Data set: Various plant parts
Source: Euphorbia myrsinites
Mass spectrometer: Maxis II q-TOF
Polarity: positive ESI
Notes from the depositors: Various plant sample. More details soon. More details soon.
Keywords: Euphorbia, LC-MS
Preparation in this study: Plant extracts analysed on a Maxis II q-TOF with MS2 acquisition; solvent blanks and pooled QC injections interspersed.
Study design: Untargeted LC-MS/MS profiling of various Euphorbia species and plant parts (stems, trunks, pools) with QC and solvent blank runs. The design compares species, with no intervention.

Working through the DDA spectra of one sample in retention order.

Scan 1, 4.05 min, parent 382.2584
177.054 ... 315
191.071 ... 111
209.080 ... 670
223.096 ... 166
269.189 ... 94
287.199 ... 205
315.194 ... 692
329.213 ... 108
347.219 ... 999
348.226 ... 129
Ion C21H36NO5+, likely [M+NH4]+ of C21H32O5; structure open.

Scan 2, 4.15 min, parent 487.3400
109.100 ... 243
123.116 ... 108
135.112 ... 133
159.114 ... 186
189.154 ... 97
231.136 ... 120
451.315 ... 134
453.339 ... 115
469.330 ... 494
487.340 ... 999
Peaks explained: 469.330 C30H45O4+, 231.136 C15H19O2+, 123.116 C9H15+, 109.100 C8H13+. Composition C30H47O5+; not identified further.

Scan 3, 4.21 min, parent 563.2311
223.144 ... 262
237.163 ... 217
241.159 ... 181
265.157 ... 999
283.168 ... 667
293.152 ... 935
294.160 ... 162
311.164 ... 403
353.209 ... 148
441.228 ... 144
Best formula C32H32F2N2O5 as [M+H]+; not identified further.

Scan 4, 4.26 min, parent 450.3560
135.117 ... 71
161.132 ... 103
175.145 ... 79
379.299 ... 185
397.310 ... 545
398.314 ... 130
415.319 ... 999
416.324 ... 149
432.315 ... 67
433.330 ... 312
Peaks explained: 433.330 C27H45O4+, 415.319 C27H43O3+, 397.310 C27H41O2+. Composition C27H48NO4+; not identified further.

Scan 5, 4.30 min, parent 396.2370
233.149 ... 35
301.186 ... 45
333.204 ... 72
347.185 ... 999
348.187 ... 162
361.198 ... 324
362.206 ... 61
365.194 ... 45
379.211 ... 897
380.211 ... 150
Ion C21H34NO6+, likely [M+NH4]+ of C21H30O6; structure open.

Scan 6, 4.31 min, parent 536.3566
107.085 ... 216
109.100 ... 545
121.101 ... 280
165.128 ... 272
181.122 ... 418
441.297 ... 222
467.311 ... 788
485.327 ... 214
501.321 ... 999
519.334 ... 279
Main product ions: 501.321 C30H45O6+, 181.122 C11H17O2+, 165.128 C11H17O+, 109.100 C8H13+. Ion C30H50NO7+, likely [M+NH4]+ of C30H46O7; structure open.

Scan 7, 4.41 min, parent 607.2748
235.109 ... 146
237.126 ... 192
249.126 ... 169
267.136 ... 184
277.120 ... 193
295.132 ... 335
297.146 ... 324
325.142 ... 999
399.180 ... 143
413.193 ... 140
Ion C31H43O12+, likely [M+H]+ of C31H42O12; structure open.

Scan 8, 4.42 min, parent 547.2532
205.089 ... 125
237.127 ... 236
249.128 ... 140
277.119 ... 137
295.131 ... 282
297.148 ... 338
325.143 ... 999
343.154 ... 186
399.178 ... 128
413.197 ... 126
Assigned ions: 325.143 C20H21O4+, 297.148 C19H21O3+. Composition C29H39O10+; not identified further.

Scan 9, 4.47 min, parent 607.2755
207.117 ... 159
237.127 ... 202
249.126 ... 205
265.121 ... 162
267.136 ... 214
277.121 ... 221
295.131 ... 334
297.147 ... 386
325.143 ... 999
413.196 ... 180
Ion C31H43O12+, likely [M+H]+ of C31H42O12; structure open.

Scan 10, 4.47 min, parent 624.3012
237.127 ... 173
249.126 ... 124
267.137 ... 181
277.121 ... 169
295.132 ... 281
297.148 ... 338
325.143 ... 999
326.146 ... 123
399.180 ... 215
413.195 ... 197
Fragments: 325.143 C20H21O4+, 297.148 C19H21O3+, 295.132 C19H19O3+. Ion C31H46NO12+, likely [M+NH4]+ of C31H42O12; structure open.

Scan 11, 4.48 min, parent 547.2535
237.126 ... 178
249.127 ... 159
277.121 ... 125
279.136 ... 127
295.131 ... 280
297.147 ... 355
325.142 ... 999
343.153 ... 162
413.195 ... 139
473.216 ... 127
Composition C29H39O10+; not identified further.

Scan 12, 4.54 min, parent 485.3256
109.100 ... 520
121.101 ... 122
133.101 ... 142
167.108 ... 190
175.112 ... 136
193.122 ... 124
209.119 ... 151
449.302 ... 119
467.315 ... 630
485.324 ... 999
Fragments: 467.315 C30H43O4+, 175.112 C12H15O+, 109.100 C8H13+. Composition C30H45O5+; not identified further.

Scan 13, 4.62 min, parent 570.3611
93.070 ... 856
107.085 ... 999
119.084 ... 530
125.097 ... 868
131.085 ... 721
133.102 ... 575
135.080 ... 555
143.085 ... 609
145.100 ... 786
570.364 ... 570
Ion C30H52NO9+, likely [M+NH4]+ of C30H48O9; structure open.

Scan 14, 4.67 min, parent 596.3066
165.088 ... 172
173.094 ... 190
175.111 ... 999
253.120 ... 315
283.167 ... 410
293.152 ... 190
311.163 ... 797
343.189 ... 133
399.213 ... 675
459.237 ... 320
Ion C30H46NO11+, likely [M+NH4]+ of C30H42O11; structure open.

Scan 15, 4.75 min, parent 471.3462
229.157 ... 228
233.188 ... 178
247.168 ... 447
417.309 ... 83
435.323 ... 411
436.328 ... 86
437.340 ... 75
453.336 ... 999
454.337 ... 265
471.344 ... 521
Composition C30H47O4+; not identified further.

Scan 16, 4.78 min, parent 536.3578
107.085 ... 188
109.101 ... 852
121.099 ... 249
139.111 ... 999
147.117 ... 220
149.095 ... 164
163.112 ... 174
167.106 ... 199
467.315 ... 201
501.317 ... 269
Ion C30H50NO7+, likely [M+NH4]+ of C30H46O7; structure open.

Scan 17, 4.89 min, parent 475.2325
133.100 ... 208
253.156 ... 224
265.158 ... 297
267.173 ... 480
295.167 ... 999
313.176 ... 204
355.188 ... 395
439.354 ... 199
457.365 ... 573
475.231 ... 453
Composition C26H35O8+; not identified further.

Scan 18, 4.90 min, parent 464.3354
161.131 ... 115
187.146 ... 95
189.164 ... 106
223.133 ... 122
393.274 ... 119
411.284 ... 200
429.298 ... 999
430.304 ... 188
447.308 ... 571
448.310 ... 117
Ion C27H46NO5+, likely [M+NH4]+ of C27H42O5; structure open.

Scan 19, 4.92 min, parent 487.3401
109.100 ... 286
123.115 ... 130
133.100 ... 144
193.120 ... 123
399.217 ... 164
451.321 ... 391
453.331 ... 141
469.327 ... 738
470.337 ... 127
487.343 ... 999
Assigned ions: 469.327 C30H45O4+, 123.115 C9H15+, 109.100 C8H13+. Composition C30H47O5+; not identified further.

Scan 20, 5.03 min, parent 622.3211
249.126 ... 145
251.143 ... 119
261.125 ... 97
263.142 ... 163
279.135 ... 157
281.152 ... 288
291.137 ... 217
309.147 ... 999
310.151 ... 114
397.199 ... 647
Ion C32H48NO11+, likely [M+NH4]+ of C32H44O11; structure open.

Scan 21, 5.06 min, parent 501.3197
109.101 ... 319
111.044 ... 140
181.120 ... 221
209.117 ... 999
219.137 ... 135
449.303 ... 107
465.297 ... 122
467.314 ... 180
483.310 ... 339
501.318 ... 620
Peaks explained: 483.310 C30H43O5+, 209.117 C12H17O3+, 111.044 C6H7O2+, 109.101 C8H13+. Composition C30H45O6+; not identified further.

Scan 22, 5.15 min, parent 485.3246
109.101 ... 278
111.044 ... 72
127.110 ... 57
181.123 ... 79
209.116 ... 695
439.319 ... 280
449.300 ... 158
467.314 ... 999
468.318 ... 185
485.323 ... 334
Composition C30H45O5+; not identified further.

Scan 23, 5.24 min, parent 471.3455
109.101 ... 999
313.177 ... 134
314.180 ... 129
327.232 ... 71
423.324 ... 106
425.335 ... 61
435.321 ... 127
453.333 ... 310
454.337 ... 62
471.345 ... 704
Composition C30H47O4+; not identified further.

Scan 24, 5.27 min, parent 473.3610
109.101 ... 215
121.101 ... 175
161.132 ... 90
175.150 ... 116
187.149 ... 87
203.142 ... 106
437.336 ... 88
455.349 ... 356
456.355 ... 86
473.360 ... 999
Composition C30H49O4+; not identified further.

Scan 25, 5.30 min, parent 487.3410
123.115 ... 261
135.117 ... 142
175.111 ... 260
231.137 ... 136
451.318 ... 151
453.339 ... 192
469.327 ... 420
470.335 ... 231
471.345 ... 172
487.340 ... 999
Main product ions: 469.327 C30H45O4+, 451.318 C30H43O3+, 231.137 C15H19O2+, 175.111 C12H15O+, 135.117 C10H15+. Composition C30H47O5+; not identified further.

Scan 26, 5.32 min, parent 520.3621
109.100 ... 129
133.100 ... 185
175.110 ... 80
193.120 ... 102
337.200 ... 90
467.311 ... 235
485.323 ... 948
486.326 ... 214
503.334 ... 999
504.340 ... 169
Composition C30H50NO6+; not identified further. This ion alone may not settle the call.

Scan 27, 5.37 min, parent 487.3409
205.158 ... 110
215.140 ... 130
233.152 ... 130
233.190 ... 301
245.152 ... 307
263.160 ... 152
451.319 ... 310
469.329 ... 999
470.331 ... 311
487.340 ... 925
Fragment formulas: 469.329 C30H45O4+, 451.319 C30H43O3+, 245.152 C16H21O2+, 233.190 C16H25O+, 233.152 C15H21O2+, 205.158 C14H21O+. Composition C30H47O5+; not identified further.

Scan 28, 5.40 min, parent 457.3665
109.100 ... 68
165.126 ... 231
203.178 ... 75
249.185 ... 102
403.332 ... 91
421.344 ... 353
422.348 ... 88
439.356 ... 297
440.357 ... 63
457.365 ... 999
Composition C30H49O3+; not identified further.

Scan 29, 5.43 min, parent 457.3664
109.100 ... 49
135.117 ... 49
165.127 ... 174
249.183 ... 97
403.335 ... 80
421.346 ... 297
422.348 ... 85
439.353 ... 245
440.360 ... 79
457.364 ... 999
Composition C30H49O3+; not identified further.

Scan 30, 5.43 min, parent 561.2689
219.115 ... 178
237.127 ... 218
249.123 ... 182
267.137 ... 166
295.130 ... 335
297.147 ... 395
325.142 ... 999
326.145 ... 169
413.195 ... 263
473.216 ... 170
Composition C30H41O10+; not identified further.

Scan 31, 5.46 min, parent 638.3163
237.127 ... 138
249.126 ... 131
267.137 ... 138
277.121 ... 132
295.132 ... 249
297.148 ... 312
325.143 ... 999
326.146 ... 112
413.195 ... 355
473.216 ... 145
Ion C32H48NO12+, likely [M+NH4]+ of C32H44O12; structure open. Class: Prenol lipids.

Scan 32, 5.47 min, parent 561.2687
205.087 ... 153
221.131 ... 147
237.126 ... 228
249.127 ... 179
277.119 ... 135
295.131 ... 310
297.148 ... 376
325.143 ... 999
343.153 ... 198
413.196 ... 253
Main product ions: 325.143 C20H21O4+, 297.148 C19H21O3+. Composition C30H41O10+; not identified further.

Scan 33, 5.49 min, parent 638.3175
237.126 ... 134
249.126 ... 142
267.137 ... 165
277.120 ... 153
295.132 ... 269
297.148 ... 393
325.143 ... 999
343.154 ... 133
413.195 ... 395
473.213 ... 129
Ion C32H48NO12+, likely [M+NH4]+ of C32H44O12; structure open.

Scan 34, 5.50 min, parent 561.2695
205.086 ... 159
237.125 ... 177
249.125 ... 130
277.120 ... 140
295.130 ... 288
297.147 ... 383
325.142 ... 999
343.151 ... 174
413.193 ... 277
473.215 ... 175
Main product ions: 325.142 C20H21O4+, 297.147 C19H21O3+. Composition C30H41O10+; not identified further.

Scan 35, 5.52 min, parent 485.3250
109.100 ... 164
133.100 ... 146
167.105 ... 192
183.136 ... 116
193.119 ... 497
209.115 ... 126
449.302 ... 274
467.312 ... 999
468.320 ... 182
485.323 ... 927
Composition C30H45O5+; not identified further.

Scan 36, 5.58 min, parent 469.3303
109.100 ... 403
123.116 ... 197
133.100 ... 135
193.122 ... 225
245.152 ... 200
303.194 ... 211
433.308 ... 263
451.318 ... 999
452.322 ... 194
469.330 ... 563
Main product ions: 451.318 C30H43O3+, 433.308 C30H41O2+, 109.100 C8H13+. Composition C30H45O4+; not identified further.

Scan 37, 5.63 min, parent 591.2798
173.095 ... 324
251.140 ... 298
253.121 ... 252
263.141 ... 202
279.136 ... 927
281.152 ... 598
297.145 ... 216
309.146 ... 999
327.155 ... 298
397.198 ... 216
Peaks explained: 309.146 C20H21O3+, 297.145 C19H21O3+, 281.152 C19H21O2+, 279.136 C19H19O2+, 253.121 C17H17O2+, 173.095 C12H13O+. Ion C31H43O11+, likely [M+H]+ of C31H42O11; structure open.

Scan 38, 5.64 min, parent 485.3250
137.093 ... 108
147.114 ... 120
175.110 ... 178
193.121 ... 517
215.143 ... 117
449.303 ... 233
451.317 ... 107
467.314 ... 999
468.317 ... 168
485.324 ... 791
Peaks explained: 467.314 C30H43O4+, 449.303 C30H41O3+, 215.143 C15H19O+, 193.121 C12H17O2+, 175.110 C12H15O+. Composition C30H45O5+; not identified further.
